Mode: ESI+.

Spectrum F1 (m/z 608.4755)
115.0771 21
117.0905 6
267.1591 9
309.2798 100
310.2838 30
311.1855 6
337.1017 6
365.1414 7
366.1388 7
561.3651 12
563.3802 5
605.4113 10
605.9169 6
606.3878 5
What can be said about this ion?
Ion C32H66NO9+, likely [M+NH4]+ of C32H62O9; structure open. (p = 0.94). Observed at 514 s.
Peak assignments: 115.0771 = C6H11O2+ | 117.0905 = C6H13O2+ | 267.1591 = C15H23O4+ | 309.2798 = C20H37O2+ | 311.1855 = C17H27O5+
Candidates for C32H62O9 [M+NH4]+, with the chance of each: CCCCCCCCC=CCCCCCCCC(=O)OCCOCCOCCOCCOCCOCCOCCO (in silico): 19% | none of these: 81%

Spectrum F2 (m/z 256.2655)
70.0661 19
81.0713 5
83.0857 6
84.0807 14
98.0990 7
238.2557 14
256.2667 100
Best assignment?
Ion C16H34NO+, likely [M+H]+ of C16H33NO; structure open. (p = 0.97). Observed at 526 s.
Peak assignments: 70.0661 = C4H8N+ | 81.0713 = C6H9+ | 83.0857 = C6H11+ | 84.0807 = C5H10N+ | 238.2557 = C16H32N+ loss of H2O | 256.2667 = C16H34NO+ precursor

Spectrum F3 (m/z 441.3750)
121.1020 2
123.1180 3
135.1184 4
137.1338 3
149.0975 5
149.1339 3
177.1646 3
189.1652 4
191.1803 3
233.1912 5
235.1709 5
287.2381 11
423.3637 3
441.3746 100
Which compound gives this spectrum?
C30H48O2, [M+H]+: 11-oxo-alpha-amyrin or an isomer (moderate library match). CC1CCC2(C)CCC3(C)C(=CC(=O)C4C5(C)CCC(O)C(C)(C)C5CCC43C)C2C1C. Class: Lipids and lipid-like molecules > Prenol lipids. Observed at 537 s.
Peak assignments: 121.1020 = C9H13+ | 123.1180 = C9H15+ | 135.1184 = C10H15+ | 137.1338 = C10H17+ | 149.0975 = C10H13O+ | 149.1339 = C11H17+ | 177.1646 = C13H21+ | 189.1652 = C14H21+ | 191.1803 = C14H23+ | 233.1912 = C16H25O+ | 235.1709 = C15H23O2+ | 287.2381 = C20H31O+ | 423.3637 = C30H47O+ loss of H2O | 441.3746 = C30H49O2+ precursor

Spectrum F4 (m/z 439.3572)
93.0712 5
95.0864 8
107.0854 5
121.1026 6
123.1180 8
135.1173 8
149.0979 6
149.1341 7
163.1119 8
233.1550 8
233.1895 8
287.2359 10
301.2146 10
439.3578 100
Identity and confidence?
Ion formula C30H47O2+; adduct and structure open. (p = 1.00). Observed at 549 s.
Peak assignments: 93.0712 = C7H9+ | 95.0864 = C7H11+ | 107.0854 = C8H11+ | 121.1026 = C9H13+ | 123.1180 = C9H15+ | 135.1173 = C10H15+ | 149.0979 = C10H13O+ | 149.1341 = C11H17+ | 163.1119 = C11H15O+ | 233.1550 = C15H21O2+ | 233.1895 = C16H25O+ | 287.2359 = C20H31O+ | 301.2146 = C20H29O2+ | 439.3578 = C30H47O2+ precursor

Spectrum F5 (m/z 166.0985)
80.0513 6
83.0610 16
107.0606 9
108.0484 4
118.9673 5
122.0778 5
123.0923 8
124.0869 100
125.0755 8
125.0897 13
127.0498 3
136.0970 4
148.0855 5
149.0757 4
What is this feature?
Ion C8H12N3O+, likely [M+H]+ of C8H11N3O; structure open. Class: Organonitrogen compounds. (p = 0.95). Observed at 726 s.
Peak assignments: 80.0513 = C5H6N+ loss of C3H6N2O | 83.0610 = C4H7N2+ loss of C4H5NO | 107.0606 = C6H7N2+ loss of C2H5NO | 123.0923 = C7H11N2+ loss of HNCO | 124.0869 = C6H10N3+ loss of C2H2O | 148.0855 = C8H10N3+ loss of H2O
Candidates for C8H11N3O [M+H]+, with the chance of each: N-(4,6-dimethylpyrimidin-2-yl)acetamide, CC(=O)Nc1nc(C)cc(C)n1: 5% | N-(2,5-dimethylpyrimidin-4-yl)acetamide, CC(=O)Nc1nc(C)ncc1C (in silico): 5% | none of these: 90%

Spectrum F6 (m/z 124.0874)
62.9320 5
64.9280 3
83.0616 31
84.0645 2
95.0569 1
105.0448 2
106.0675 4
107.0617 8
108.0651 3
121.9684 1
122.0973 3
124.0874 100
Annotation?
Ion formula C6H10N3+; adduct and structure open. Class: Diazines. (p = 1.00). Observed at 731 s.
Peak assignments: 83.0616 = C4H7N2+ loss of C2H3N | 107.0617 = C6H7N2+ loss of NH3 | 124.0874 = C6H10N3+ precursor

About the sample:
Organism: Homo sapiens
Acquired on: maXis
Preparation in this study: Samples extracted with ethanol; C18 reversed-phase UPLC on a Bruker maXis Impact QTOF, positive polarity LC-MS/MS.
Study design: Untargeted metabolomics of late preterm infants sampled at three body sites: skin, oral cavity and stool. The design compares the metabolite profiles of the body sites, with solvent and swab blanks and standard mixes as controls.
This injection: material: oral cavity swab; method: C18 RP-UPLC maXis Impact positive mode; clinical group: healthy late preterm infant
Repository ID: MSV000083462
